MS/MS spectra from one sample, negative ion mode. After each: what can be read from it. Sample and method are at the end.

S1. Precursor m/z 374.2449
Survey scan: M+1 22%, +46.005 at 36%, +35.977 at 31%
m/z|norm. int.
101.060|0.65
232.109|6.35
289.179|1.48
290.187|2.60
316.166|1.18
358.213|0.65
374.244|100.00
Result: The ion is C21H32N3O3-. Likely class: Benzene and substituted derivatives. RT = 65 s Energy setting: 35.
Annotated peaks: 101.060: C5H9O2- | 232.109: C12H14N3O2- | 289.179: C18H25O3- | 290.187: C16H24N3O2- | 316.166: C17H22N3O3- | 358.213: C20H28N3O3- | 374.244: C21H32N3O3- precursor

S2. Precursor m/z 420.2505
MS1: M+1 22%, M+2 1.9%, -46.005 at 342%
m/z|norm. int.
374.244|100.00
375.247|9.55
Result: The ion is C22H34N3O5-. Likely class: Benzene and substituted derivatives. RT = 65 s Energy setting: 35.
Annotated peaks: 374.244: C21H32N3O3-

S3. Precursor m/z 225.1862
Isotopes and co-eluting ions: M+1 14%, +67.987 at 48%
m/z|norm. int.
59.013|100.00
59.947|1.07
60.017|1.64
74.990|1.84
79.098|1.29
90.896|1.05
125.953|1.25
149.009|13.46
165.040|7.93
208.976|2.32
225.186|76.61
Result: The ion is C14H25O2-. RT = 68 s Energy setting: 35.
Annotated peaks: 59.013: C2H3O2- | 225.186: C14H25O2- precursor

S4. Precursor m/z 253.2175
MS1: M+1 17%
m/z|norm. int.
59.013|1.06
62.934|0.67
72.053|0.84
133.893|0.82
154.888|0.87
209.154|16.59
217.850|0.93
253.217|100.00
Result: The ion is C16H29O2-. Likely class: Fatty Acyls. Possibly formed in the source. RT = 74 s Energy setting: 35.
Annotated peaks: 59.013: C2H3O2- | 209.154: C13H21O2- | 253.217: C16H29O2- precursor

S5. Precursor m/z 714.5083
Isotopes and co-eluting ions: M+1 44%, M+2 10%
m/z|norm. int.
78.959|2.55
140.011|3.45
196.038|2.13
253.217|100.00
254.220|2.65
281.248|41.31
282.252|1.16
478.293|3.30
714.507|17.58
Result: [M-H]- of PE 16:1_18:1, C39H74NO8P (rule-based lipid annotation). RT = 78 s Energy setting: 35.
Annotated peaks: 253.217: C16H29O2- | 281.248: C18H33O2- | 714.507: C39H73NO8P- precursor

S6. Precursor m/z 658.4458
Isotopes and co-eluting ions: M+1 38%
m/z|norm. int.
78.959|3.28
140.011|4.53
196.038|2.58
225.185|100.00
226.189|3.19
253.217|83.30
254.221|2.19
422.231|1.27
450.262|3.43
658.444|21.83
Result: phosphatidylethanolamine; PE 14:1_16:1; C35H66NO8P; [M-H]-. RT = 80 s Energy setting: 35.
Annotated peaks: 140.011: C2H7NO4P- | 225.185: C14H25O2- | 253.217: C16H29O2- | 658.444: C35H65NO8P- precursor

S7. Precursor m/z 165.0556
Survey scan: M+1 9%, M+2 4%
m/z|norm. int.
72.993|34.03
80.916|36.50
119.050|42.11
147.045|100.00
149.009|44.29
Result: The ion is C9H9O3-. Likely class: Phenylpropanoic acids. RT = 82 s Energy setting: 35.
Annotated peaks: 72.993: C2HO3- | 119.050: C8H7O- | 147.045: C9H7O2-

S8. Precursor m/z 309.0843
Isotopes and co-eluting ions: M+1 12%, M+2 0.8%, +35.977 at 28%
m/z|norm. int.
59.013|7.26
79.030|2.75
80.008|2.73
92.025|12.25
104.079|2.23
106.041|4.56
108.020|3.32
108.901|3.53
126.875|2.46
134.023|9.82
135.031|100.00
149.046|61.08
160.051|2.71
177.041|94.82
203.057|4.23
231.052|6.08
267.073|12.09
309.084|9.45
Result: The ion is C12H13N4O6-. RT = 101 s Energy setting: 35.
Annotated peaks: 59.013: C2H3O2- | 92.025: C4H2N3- | 106.041: C5H4N3- | 135.031: C5H3N4O- | 149.046: C6H5N4O- | 177.041: C7H5N4O2- | 203.057: C9H7N4O2- | 231.052: C10H7N4O3- | 267.073: C10H11N4O5- | 309.084: C12H13N4O6- precursor

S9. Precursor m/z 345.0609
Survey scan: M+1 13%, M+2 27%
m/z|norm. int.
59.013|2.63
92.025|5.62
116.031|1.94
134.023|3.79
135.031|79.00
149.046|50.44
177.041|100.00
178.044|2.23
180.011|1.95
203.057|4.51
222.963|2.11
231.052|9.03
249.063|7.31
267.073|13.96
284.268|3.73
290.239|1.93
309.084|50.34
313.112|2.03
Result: Ion C12H14ClN4O6-, likely [M+Cl]- of C12H14N4O6; structure open. RT = 103 s Energy setting: 35.
Structure candidates for C12H14N4O6 [M+Cl]-, most likely first: CC(=O)OCC1OC(n2cnc3c(=O)[nH]cnc32)C(O)C1O, p=0.10 | other, p=0.90
Annotated peaks: 92.025: C4H2N3- | 135.031: C5H3N4O- | 149.046: C6H5N4O- | 177.041: C7H5N4O2- | 203.057: C9H7N4O2- | 249.063: C10H9N4O4- | 267.073: C10H11N4O5- | 309.084: C12H13N4O6-

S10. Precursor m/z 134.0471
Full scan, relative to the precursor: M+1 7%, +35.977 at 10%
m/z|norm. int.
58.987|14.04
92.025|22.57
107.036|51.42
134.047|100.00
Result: The ion is C5H4N5-. RT = 147 s Energy setting: 35.
Annotated peaks: 92.025: C4H2N3- | 107.036: C4H3N4- | 134.047: C5H4N5- precursor

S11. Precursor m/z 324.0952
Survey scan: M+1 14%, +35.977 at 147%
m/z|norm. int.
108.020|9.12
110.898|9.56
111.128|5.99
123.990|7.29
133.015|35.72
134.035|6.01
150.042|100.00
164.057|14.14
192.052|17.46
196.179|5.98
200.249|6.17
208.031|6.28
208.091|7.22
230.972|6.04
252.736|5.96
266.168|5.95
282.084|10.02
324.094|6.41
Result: Ion C12H14N5O6-, likely [M-H]- of C12H15N5O6; structure open. Likely class: Purine nucleosides. RT = 148 s Energy setting: 35.
Structure candidates for C12H15N5O6 [M-H]-, most likely first: CC(=O)NC1=NC(=O)C2N=CN(C3OC(CO)C(O)C3O)C2=N1, p=0.24 | CC(=O)OCC1OC(n2cnc3c(=O)[nH]c(N)nc32)C(O)C1O, p=0.04 | other, p=0.72
Annotated peaks: 108.020: C4H2N3O- | 134.035: C6H4N3O- | 150.042: C5H4N5O- | 164.057: C6H6N5O- | 192.052: C7H6N5O2- | 324.094: C12H14N5O6- precursor

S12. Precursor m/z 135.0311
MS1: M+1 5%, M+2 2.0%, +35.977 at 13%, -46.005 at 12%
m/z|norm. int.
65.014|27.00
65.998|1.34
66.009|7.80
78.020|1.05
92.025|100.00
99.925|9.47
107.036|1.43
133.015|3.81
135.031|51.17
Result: The ion is C5H3N4O-. Likely class: Imidazopyrimidines. RT = 152 s Energy setting: 35.
Annotated peaks: 65.014: C3HN2- | 92.025: C4H2N3- | 135.031: C5H3N4O- precursor

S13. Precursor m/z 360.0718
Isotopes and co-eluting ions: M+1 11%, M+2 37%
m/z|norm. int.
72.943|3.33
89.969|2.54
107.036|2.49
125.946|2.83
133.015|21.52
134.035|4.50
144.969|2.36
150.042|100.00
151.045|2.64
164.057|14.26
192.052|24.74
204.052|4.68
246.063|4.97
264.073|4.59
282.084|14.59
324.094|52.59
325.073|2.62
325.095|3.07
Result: Ion C12H15ClN5O6-, likely [M+Cl]- of C12H15N5O6; structure open. Likely class: Purine nucleosides. RT = 159 s Energy setting: 35.
Structure candidates for C12H15N5O6 [M+Cl]-, most likely first: CC(=O)OCC1OC(n2cnc3c(=O)[nH]c(N)nc32)C(O)C1O, p=0.18 | CC(=O)Nc1nc2c(ncn2C2OC(CO)C(O)C2O)c(=O)[nH]1, p=0.06 | other, p=0.76
Annotated peaks: 134.035: C6H4N3O- | 150.042: C5H4N5O- | 164.057: C6H6N5O- | 192.052: C7H6N5O2- | 204.052: C8H6N5O2- | 246.063: C10H8N5O3- | 264.073: C10H10N5O4- | 282.084: C10H12N5O5- | 324.094: C12H14N5O6-

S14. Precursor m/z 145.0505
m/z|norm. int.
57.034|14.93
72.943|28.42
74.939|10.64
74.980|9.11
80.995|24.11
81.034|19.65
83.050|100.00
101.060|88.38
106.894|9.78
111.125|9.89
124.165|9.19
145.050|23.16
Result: The ion is C6H9O4-. Likely class: Fatty Acyls. RT = 195 s Energy setting: 35.
Annotated peaks: 57.034: C3H5O- | 81.034: C5H5O- | 83.050: C5H7O- | 101.060: C5H9O2- | 145.050: C6H9O4- precursor

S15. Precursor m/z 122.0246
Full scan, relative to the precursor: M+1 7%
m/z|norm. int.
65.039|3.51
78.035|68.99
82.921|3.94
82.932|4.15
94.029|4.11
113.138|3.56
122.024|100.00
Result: Ion C6H4NO2-, likely [M-H]- of C6H5NO2; structure open. Likely class: Pyridines and derivatives. RT = 198 s Energy setting: 35.
Structure candidates for C6H5NO2 [M-H]-, most likely first: nicotinic acid, O=C(O)c1cccnc1, p=0.18 | Isonicotinic acid, O=C(O)c1ccncc1, p=0.10 | other, p=0.72
Annotated peaks: 78.035: C5H4N- | 94.029: C5H4NO- | 122.024: C6H4NO2- precursor

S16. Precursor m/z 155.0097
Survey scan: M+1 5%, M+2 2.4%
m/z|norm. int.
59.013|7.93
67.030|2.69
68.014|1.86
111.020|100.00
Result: Ion C5H3N2O4-, likely [M-H]- of C5H4N2O4; structure open. RT = 200 s Energy setting: 35.
Structure candidates for C5H4N2O4 [M-H]-, most likely first: Orotic acid, O=C(O)c1cc(O)nc(O)n1, p=0.33 | other, p=0.67
Annotated peaks: 59.013: C2H3O2- | 111.020: C4H3N2O2-

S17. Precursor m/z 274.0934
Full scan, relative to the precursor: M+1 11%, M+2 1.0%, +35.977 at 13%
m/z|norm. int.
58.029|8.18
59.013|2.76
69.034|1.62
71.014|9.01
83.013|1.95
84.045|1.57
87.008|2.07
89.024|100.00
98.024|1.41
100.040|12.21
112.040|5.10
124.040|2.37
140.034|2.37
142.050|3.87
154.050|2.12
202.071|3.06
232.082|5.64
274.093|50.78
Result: The ion is C11H16NO7-. Possibly formed in the source. RT = 202 s Energy setting: 35.
Annotated peaks: 58.029: C2H4NO- | 71.014: C3H3O2- | 89.024: C3H5O3- | 100.040: C4H6NO2- | 112.040: C5H6NO2- | 232.082: C9H14NO6- | 274.093: C11H16NO7- precursor

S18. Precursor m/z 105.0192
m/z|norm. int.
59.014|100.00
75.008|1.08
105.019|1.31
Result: The ion is C3H5O4-. RT = 203 s Energy setting: 35.
Annotated peaks: 59.014: C2H3O2- | 105.019: C3H5O4- precursor

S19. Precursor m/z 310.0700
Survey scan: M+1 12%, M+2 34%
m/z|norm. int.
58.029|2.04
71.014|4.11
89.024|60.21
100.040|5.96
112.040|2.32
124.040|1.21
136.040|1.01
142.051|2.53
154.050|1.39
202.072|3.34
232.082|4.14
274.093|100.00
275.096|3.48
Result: Ion C11H17ClNO7-, likely [M+Cl]- of C11H17NO7; structure open. RT = 206 s Energy setting: 35.
Structure candidates for C11H17NO7 [M+Cl]-, most likely first: CC(O)=NC1C2OCC(O2)C(O)C1OC(C)C(=O)O, p=0.48 | CC(=O)NC1C2COC(O2)C(O)C1OC(C)C(=O)O, p=0.03 | other, p=0.49
Annotated peaks: 71.014: C3H3O2- | 89.024: C3H5O3- | 100.040: C4H6NO2- | 232.082: C9H14NO6- | 274.093: C11H16NO7-

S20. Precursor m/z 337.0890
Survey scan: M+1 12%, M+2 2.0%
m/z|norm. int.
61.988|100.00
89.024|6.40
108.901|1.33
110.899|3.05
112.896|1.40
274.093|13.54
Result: Best ion formula, uncertain: C11H17N2O10-. RT = 207 s Energy setting: 35.
Annotated peaks: 89.024: C3H5O3-

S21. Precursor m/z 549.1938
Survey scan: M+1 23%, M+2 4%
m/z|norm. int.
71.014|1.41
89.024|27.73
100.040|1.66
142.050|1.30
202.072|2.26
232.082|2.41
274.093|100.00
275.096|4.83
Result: The ion is C22H33N2O14-. RT = 207 s Energy setting: 35.
Annotated peaks: 89.024: C3H5O3- | 274.093: C11H16NO7-

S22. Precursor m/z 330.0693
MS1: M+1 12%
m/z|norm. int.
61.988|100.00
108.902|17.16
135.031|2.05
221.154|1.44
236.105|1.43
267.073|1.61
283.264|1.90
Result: The ion is best explained as C10H12N5O8-. RT = 212 s Energy setting: 35.

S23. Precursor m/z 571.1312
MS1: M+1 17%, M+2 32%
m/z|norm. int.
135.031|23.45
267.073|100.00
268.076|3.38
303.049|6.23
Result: The ion is C20H24ClN8O10-. This ion alone may not settle the call. RT = 212 s Energy setting: 35.
Annotated peaks: 135.031: C5H3N4O-

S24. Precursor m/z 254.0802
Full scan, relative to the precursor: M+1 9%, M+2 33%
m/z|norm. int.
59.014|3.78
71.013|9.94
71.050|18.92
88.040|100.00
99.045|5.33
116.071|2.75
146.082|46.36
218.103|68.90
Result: [M+Cl]- of C9H17NO5: pantothenic acid, CC(C)(CO)C(O)C(=O)NCCC(=O)O. Likely class: Organooxygen compounds. RT = 217 s Energy setting: 35.
Structure candidates for C9H17NO5 [M+Cl]-, most likely first: pantothenic acid, CC(C)(CO)C(O)C(=O)NCCC(=O)O, p=0.97 | other, p=0.03
Annotated peaks: 71.013: C3H3O2- | 71.050: C4H7O- (piece *C(C)(C)CO) | 88.040: C3H6NO2- | 99.045: C5H7O2- | 146.082: C6H12NO3- (piece *NC(=O)C(O)C(C)(C)CO) | 218.103: C9H16NO5-

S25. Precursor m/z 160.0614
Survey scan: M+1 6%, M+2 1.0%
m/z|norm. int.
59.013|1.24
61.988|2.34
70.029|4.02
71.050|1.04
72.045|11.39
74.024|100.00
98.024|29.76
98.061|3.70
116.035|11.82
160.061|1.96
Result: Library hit: CC(=O)NC(C(=O)O)C(C)O; C6H11NO4; [M-H]-. RT = 220 s Energy setting: 35.
Annotated peaks: 70.029: C3H4NO- | 71.050: C4H7O- | 72.045: C3H6NO- | 74.024: C2H4NO2- glycinate | 98.024: C4H4NO2- | 116.035: C4H6NO3- | 160.061: C6H10NO4- precursor

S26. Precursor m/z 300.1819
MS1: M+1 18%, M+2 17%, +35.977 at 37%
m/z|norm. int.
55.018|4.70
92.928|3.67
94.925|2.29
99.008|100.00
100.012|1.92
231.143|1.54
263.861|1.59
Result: Ion C15H26NO5-, likely [M-H]- of C15H27NO5; structure open. RT = 222 s Energy setting: 35.
Annotated peaks: 55.018: C3H3O- | 99.008: C4H3O3-

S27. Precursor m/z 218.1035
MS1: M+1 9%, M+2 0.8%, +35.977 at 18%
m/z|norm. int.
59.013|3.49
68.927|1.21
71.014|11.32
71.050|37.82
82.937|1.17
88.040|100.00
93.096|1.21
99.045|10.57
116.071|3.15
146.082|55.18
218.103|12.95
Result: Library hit: pantothenic acid; C9H17NO5; [M-H]-; CC(C)(CO)C(O)C(=O)NCCC(=O)O. Class: Organooxygen compounds. RT = 223 s Energy setting: 35.
Annotated peaks: 59.013: C2H3O2- acetate or sugar cross-ring ion | 71.014: C3H3O2- | 71.050: C4H7O- (piece *C(C)(C)CO) | 88.040: C3H6NO2- | 99.045: C5H7O2- | 116.071: C5H10NO2- | 146.082: C6H12NO3- (piece *NC(=O)C(O)C(C)(C)CO) | 218.103: C9H16NO5- precursor

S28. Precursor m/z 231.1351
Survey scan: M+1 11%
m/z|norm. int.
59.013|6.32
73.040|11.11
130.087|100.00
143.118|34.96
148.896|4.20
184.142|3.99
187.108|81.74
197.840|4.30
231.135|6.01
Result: The ion is C10H19N2O4-. Likely class: Carboxylic acids and derivatives. RT = 224 s Energy setting: 35.
Annotated peaks: 59.013: C2H3O2- | 73.040: C2H5N2O- | 130.087: C6H12NO2- | 143.118: C7H15N2O- | 187.108: C8H15N2O3- | 231.135: C10H19N2O4- precursor

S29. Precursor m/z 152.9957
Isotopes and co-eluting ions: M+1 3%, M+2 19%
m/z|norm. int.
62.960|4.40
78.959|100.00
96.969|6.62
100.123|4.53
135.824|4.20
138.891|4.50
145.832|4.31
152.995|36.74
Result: The ion is C3H6O5P-. RT = 230 s Energy setting: 35.
Annotated peaks: 78.959: O3P- | 96.969: H2O4P- | 152.995: C3H6O5P- precursor

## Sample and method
Organism or sample type: Vibrio cholerae
Acquired on: Thermo Fusion Orbitrap
Strain: N16961 background
Method: hilic neg
Material: bacterial cells
Run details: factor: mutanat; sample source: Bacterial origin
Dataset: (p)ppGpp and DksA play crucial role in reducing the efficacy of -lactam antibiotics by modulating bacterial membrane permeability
